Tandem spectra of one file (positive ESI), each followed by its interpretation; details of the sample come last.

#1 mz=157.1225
69.0703 100 C5H9+
56.9654 79
97.1013 54 C7H13+
81.0702 51 C6H9+
139.1118 51 C9H15O+
121.1012 40 C9H13+
115.9642 39
55.0548 39 C4H7+
93.0701 38 C7H9+
95.0856 33 C7H11+
97.0650 25 C6H9O+
125.0028 18
111.1171 18 C8H15+
74.9379 17
133.9747 17
142.0781 16
85.0647 15 C5H9O+
60.9582 15
129.0700 15
79.0547 13 C6H7+
83.0495 11 C5H7O+
67.0547 11 C5H7+
106.9923 11
92.9483 11
57.0704 10 C4H9+
57.0340 8 C3H5O+
67.0861 8
97.0078 7
C9H17O2+; most likely C9H16O2 as [M+H]+. No structure assigned. Likely class: Lactones. Retention 3.7 min.
Possible structures for C9H16O2 [M+H]+ (probability): Delta-nonalactone, CCCCC1CCCC(=O)O1 (0.37) | 3-Methyl-4-octanolide, CCCCC1OC(=O)CC1C (0.13) | -Nonanolactone, CCCCCC1CCC(=O)O1 (0.09) | 4-hexyloxetan-2-one, CCCCCCC1CC(=O)O1 (0.06) | 4-methyl-4-pentyloxetan-2-one, CCCCCC1(C)CC(=O)O1 (0.04) | none of these (0.31)

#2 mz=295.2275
277.2167 100 C18H29O2+
95.0857 34 C7H11+
135.1169 34 C10H15+
81.0701 31 C6H9+
121.1011 29 C9H13+
93.0699 28 C7H9+
259.2063 27 C18H27O+
107.0857 26 C8H11+
149.1329 24 C11H17+
295.2275 23 precursor
69.0704 20 C5H9+
67.0546 20 C5H7+
109.1014 18 C8H13+
123.0421 17
133.1012 17 C10H13+
147.1170 17 C11H15+
105.0699 16 C8H9+
241.1957 12 C18H25+
83.0856 12 C6H11+
119.0859 12 C9H11+
123.1171 11 C9H15+
249.0911 11
276.2037 11
79.0546 10 C6H7+
267.1011 10
145.1017 10 C11H13+
163.1122 9 C11H15O+
97.0649 9 C6H9O+
Ion formula C18H31O3+; adduct and structure open. Retention 3.7 min.

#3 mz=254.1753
154.1228 100 C9H16NO+
254.1755 59 precursor
236.1651 44 C14H22NO2+
208.1695 29 C13H22NO+
100.0757 14 C5H10NO+
101.0600 12 C5H9O2+
84.0446 10 C4H6NO+
55.0548 7 C4H7+
184.8801 6
175.8647 5
230.9582 5
75.0706 4
54.0752 4
C14H24NO3+; most likely C14H23NO3 as [M+H]+. No structure assigned. Retention 3.8 min.

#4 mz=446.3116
160.0971 100 C7H14NO3+
446.3134 28 precursor
230.1756 28 C12H24NO3+
142.0867 28 C7H12NO2+
136.0620 21
260.1857 20 C13H26NO4+
101.0599 16 C5H9O2+
212.1658 13
332.2067 6 C16H30NO6+
161.1003 6
60.0449 6 C2H6NO+
149.0600 6 C9H9O2+
100.0759 5 C5H10NO+
302.1971 5 C15H28NO5+
130.1230 5 C7H16NO+
428.3046 3
118.0863 3
55.0549 3
388.9513 3
187.8791 3
166.9788 3
Tentative composition C23H44NO7+. Retention 3.8 min.
Possible structures for C23H43NO7 [M+H]+ (probability): CCC1CCC(C)C(OC2C(C)CC(C)C(OC3OCC(C)(O)C(NC)C3O)C2O)O1 (0.33) | none of these (0.67)

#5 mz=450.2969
450.2970 100 precursor
110.0715 65 C5H8N3+
156.0771 26 C6H10N3O2+
404.2922 20 C23H38N3O3+
95.0606 8 C5H7N2+
112.0869 5 C5H10N3+
83.0605 5 C4H7N2+
405.2941 3
309.7730 2
263.7363 2
357.0713 2
93.0700 2
55.0548 2
C24H40N3O5+; most likely C24H39N3O5 as [M+H]+. No structure assigned. Likely class: Carboxylic acids and derivatives. Retention 3.9 min.

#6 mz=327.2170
291.1960 100 C18H27O3+
123.0806 42 C8H11O+
113.0598 27 C6H9O2+
273.1859 27 C18H25O2+
95.0857 24 C7H11+
67.0548 21 C5H7+
81.0702 20 C6H9+
95.0492 16 C6H7O+
149.0962 16 C10H13O+
119.0858 15 C9H11+
109.0649 15 C7H9O+
93.0701 15 C7H9+
309.2077 14
145.1012 14 C11H13+
107.0858 11 C8H11+
125.0964 11 C8H13O+
163.1118 10 C11H15O+
85.0651 10 C5H9O+
57.0341 10
83.0493 9 C5H7O+
292.1987 8
123.0424 8
131.0858 8 C10H11+
121.1013 8 C9H13+
133.1014 8 C10H13+
219.1387 8
97.0649 8 C6H9O+
141.0911 7 C8H13O2+
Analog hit: FA 18:2;O3 | [M+H-H2O]+ | delta +15.9949 | +O. That gives C18H31O5+. The link is tentative. Retention 4.0 min.

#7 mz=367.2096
367.2115 100 precursor
237.1099 11 C11H18NaO4+
179.0679 9 C8H12NaO3+
123.0415 8 C5H8NaO2+
193.9975 6
Ion formula C18H32NaO6+; adduct and structure open. Retention 4.3 min.

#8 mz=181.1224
181.1225 100 precursor
135.1169 22 C10H15+
163.1119 20 C11H15O+
107.0856 14 C8H11+
121.1012 9 C9H13+
93.0700 7 C7H9+
145.1011 7 C11H13+
95.0856 6 C7H11+
140.0681 6
139.0754 6 C8H11O2+
137.0602 5
123.0805 5 C8H11O+
81.0701 4 C6H9+
176.9807 4
125.0599 4 C7H9O2+
56.9653 3
137.1317 2 C10H17+
123.0417 2
79.0545 2 C6H7+
121.0645 2 C8H9O+
119.0855 2 C9H11+
116.9723 2
69.0701 2 C5H9+
97.0652 2 C6H9O+
163.0754 2
173.7882 1
58.0285 1
60.0137 1
[M+H]+ of C11H16O2. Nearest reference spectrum Dihydroactinidiolide, CC1(C)CCCC2(C)OC(=O)C=C12; the fit is partial, so an isomer is as likely. (Benzofurans). Retention 4.3 min.

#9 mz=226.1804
226.1805 100 precursor
180.1749 72 C12H22N+
90.9767 45
163.1482 37 C12H19+
83.0859 27 C6H11+
81.0702 27 C6H9+
107.0857 17 C8H11+
95.0858 17 C7H11+
55.0548 16 C4H7+
97.1013 15 C7H13+
67.0548 14 C5H7+
114.0916 12 C6H12NO+
198.1858 12 C12H24NO+
138.1278 11 C9H16N+
69.0703 10 C5H9+
121.1011 10 C9H13+
208.1702 10 C13H22NO+
93.0702 9 C7H9+
57.0703 8 C4H9+
124.1129 8 C8H14N+
149.0972 8 C10H13O+
173.1331 8 C13H17+
97.0652 8 C6H9O+
79.0544 8 C6H7+
180.1405 6
181.1582 6 C12H21O+
123.0806 6 C8H11O+
86.0605 6 C4H8NO+
Ion formula C13H24NO2+; adduct and structure open. Retention 4.3 min.

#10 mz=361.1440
361.1433 100 precursor
121.0649 89 C8H9O+
147.0443 51 C9H7O2+
225.0910 19 C15H13O2+
93.0700 14 C7H9+
241.0863 13 C15H13O3+
343.1339 8 C23H19O3+
253.0874 7
333.1502 7
249.0897 7
107.0493 6 C7H7O+
167.0707 5 C9H11O3+
265.2611 5
119.0496 5 C8H7O+
96.9300 4
69.0705 4 C5H9+
352.3126 4
Formula only (level 4): ion C23H21O4+; adduct uncertain. Retention 4.4 min.

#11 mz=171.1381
97.1014 100 C7H13+
125.0963 54 C8H13O+
83.0857 47 C6H11+
55.0548 41 C4H7+
69.0340 11 C4H5O+
148.9774 11
107.0858 11 C8H11+
69.0704 10 C5H9+
81.0701 9 C6H9+
67.0547 6 C5H7+
79.0546 5 C6H7+
171.1373 4 precursor
130.9667 4
89.0712 4
56.9653 3
93.0701 3
72.0449 3
98.1042 3
88.9527 3
143.1064 3
126.0995 3
143.0857 3
83.0496 3
139.1123 2
Ion formula C10H19O2+; adduct and structure open. Retention 4.5 min.

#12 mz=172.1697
60.0449 100 C2H6NO+
172.1698 87 precursor
71.0859 30 C5H11+
57.0705 28 C4H9+
150.0144 28
148.9774 21
122.0194 16
130.9666 8
132.0042 4
149.9404 3
107.9508 3
99.0033 3
131.0854 3
125.9615 2
89.0712 2
89.9399 2
56.9651 2
C10H22NO+; most likely C10H21NO as [M+H]+. No structure assigned. Retention 4.7 min.
Possible structures for C10H21NO [M+H]+ (probability): N-octan-3-ylacetamide, CCCCCC(CC)NC(C)=O (0.10) | none of these (0.90)

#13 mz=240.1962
240.1964 100 precursor
194.1907 52 C13H24N+
95.0858 36 C7H11+
177.1635 23 C13H21+
97.1013 23 C7H13+
81.0701 22 C6H9+
121.1014 22 C9H13+
69.0703 17 C5H9+
107.0858 17 C8H11+
135.1169 15 C10H15+
138.1281 15 C9H16N+
83.0858 15 C6H11+
109.1015 13 C8H13+
195.1752 11 C13H23O+
93.0698 10 C7H9+
71.0857 9 C5H11+
57.0704 9 C4H9+
67.0545 8 C5H7+
124.1127 7 C8H14N+
222.1864 7 C14H24NO+
55.0548 7 C4H7+
96.0817 6 C6H10N+
152.1425 6
Ion formula C14H26NO2+; adduct and structure open. Retention 4.7 min.
Possible structures (probability): 14-amino-14-oxotetradecanoic acid, NC(=O)CCCCCCCCCCCCC(=O)O as [M+H-H2O]+ (in silico) (0.11) | azacyclopentadecane-2,15-dione, O=C1CCCCCCCCCCCCC(=O)N1 as [M+H]+ (0.09) | 13-cyanotridecanoic acid, N#CCCCCCCCCCCCCC(=O)O as [M+H]+ (0.05) | none of these (0.75)

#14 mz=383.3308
383.3308 100 precursor
109.1012 24 C8H13+
95.0854 21 C7H11+
81.0700 20 C6H9+
107.0856 20 C8H11+
227.1787 18
213.1640 14 C16H21+
123.0417 14
119.0858 13 C9H11+
255.2103 13 C19H27+
135.1173 12 C10H15+
145.1013 12 C11H13+
241.1945 11 C18H25+
123.1171 11 C9H15+
133.1009 10 C10H13+
99.0807 10 C6H11O+
121.1014 10 C9H13+
67.0545 10 C5H7+
159.1168 9 C12H15+
69.0702 8 C5H9+
173.1322 8 C13H17+
85.0652 8 C5H9O+
163.1490 8 C12H19+
161.1321 7 C12H17+
93.0701 7 C7H9+
Ion formula C27H43O+; adduct and structure open. Likely class: Steroids and steroid derivatives. Retention 5.2 min.
Possible structures (probability): zymosterone, CC(C)=CCCC(C)C1CCC2C3=C(CCC21C)C1(C)CCC(=O)CC1CC3 as [M+H]+ (0.16) | CC(CO)C(O)CCC(C)C1CCC2C3=CC=C4CCCCC4(C)C3CCC21C as [M+H-H2O]+ (0.10) | 20,22-dihydroxycholesterol, CC(C)CCC(O)C(C)(O)C1CCC2C3CC=C4CC(O)CCC4(C)C3CCC21C as [M+H-2H2O]+ (0.03) | none of these (0.71)

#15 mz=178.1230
178.1225 100 precursor
119.0494 47 C8H7O+
172.9534 29
137.0963 24 C9H13O+
58.0657 21 C3H8N+
91.0545 19 C7H7+
154.9418 15
121.1012 13 C9H13+
133.1012 11 C10H13+
95.0858 11 C7H11+
81.0700 10 C6H9+
161.0959 8 C11H13O+
107.0857 8 C8H11+
119.0859 8 C9H11+
155.9748 8
161.1320 8
93.0697 7 C7H9+
117.0597 7
67.0550 6 C5H7+
56.9653 6
Ion formula C11H16NO+; adduct and structure open. Retention 5.3 min.

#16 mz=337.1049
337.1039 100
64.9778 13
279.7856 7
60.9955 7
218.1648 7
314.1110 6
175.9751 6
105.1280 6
No annotation. Retention 5.7 min.

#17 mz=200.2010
200.2011 100 precursor
88.0759 16 C4H10NO+
102.0913 10 C5H12NO+
57.0704 7 C4H9+
74.0603 5 C3H8NO+
64.9779 4
116.1070 3 C6H14NO+
74.0966 2 C4H12N+
71.0860 2 C5H11+
56.0502 1 C3H6N+
C12H26NO+; most likely C12H25NO as [M+H]+. No structure assigned. Likely class: Fatty Acyls. Retention 5.9 min.
Possible structures for C12H25NO [M+H]+ (probability): Dodecanamide, CCCCCCCCCCCC(N)=O (0.38) | N,N-Dimethyldecanamide, CCCCCCCCCC(=O)N(C)C (0.06) | none of these (0.56)

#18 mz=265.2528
265.2529 100 precursor
95.0857 61 C7H11+
69.0703 60 C5H9+
247.2424 59 C18H31+
83.0858 56 C6H11+
81.0701 52 C6H9+
97.1013 50 C7H13+
109.1013 40 C8H13+
135.1169 38 C10H15+
121.1013 35 C9H13+
55.0548 29 C4H7+
149.1327 28 C11H17+
67.0547 27 C5H7+
57.0704 26 C4H9+
111.1170 22 C8H15+
163.1484 20 C12H19+
93.0700 19 C7H9+
123.1170 19 C9H15+
107.0856 19 C8H11+
71.0859 16 C5H11+
177.1639 13 C13H21+
85.1014 10 C6H13+
97.0650 10 C6H9O+
191.1796 9 C14H23+
137.1326 9 C10H17+
79.0545 9 C6H7+
151.1485 8 C11H19+
165.1639 8 C12H21+
Ion formula C18H33O+; adduct and structure open. Likely class: Fatty Acyls. Retention 6.8 min.

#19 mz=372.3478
283.2634 100 C18H35O2+
372.3460 26 precursor
284.2690 11
221.8567 7
104.8629 7
Ion formula C22H46NO3+; adduct and structure open. Retention 6.9 min.

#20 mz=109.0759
109.0762 100 precursor
67.0546 15 C5H7+
81.0702 12
79.0544 9
82.0654 4 C5H8N+
69.0452 4 C3H5N2+
68.0498 3 C4H6N+
C6H9N2+; most likely C6H8N2 as [M+H]+. No structure assigned. Retention 10.5 min.
Possible structures for C6H8N2 [M+H]+ (probability): 2,6-dimethylpyrazine, Cc1cncc(C)n1 (0.14) | 2,5-dimethylpyrazine, Cc1cnc(C)cn1 (0.05) | none of these (0.81)

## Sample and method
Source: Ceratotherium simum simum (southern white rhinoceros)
Mass spectrometer: Q Exactive
Method: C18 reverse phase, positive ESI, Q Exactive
Sex: female
Material: feces
Extract: methanol-water (1:1)
Health: healthy
Latitude and longitude as deposited: 32.88 N, 117.23 W
Setting: zoo
Study: SD Zoo - Rhino fecal samples 2019
Repository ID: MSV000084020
